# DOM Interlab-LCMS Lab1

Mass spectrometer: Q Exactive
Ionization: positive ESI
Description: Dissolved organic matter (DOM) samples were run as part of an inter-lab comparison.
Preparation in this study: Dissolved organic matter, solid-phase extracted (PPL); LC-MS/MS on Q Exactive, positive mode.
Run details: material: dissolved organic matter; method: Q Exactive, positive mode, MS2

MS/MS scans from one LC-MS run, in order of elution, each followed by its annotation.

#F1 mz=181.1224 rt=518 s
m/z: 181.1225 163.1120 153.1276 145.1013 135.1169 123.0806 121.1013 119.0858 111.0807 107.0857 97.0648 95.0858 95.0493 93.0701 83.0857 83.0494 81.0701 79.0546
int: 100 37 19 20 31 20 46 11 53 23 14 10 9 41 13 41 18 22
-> The ion is C11H17O2+.

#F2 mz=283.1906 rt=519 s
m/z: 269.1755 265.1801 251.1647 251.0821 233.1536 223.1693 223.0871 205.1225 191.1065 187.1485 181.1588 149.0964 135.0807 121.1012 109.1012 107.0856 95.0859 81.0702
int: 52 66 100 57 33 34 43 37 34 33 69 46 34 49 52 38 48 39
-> The ion is C16H27O4+.

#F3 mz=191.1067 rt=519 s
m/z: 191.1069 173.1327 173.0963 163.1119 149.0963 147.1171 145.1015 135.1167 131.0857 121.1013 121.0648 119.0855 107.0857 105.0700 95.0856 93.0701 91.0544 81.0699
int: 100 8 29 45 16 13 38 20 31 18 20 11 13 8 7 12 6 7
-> The ion is C12H15O2+. Possibly an in-source product of F2.

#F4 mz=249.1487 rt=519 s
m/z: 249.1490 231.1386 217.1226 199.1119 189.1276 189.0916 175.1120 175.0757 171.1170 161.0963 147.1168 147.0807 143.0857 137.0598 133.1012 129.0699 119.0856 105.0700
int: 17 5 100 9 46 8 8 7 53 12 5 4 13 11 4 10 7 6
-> The ion is C15H21O3+.

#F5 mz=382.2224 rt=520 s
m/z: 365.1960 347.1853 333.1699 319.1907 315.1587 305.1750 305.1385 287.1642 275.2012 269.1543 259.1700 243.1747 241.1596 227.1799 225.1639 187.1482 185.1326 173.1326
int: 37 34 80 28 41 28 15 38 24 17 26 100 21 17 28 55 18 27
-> Ion C20H32NO6+, likely [M+NH4]+ of C20H28O6; structure open.

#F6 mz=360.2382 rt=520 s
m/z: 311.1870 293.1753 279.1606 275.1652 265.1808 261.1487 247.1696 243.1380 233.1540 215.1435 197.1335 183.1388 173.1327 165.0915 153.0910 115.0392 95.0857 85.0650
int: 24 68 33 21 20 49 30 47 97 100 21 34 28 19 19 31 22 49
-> Ion C18H34NO6+, likely [M+NH4]+ of C18H30O6; structure open.

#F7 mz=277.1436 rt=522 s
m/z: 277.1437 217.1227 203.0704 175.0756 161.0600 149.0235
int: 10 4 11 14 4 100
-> The ion is C16H21O4+.

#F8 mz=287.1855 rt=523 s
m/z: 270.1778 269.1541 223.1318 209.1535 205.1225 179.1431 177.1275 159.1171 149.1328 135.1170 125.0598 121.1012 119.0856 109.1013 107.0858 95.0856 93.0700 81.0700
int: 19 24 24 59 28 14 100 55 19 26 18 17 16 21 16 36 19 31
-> Ion C15H27O5+, likely [M+H]+ of C15H26O5; structure open.
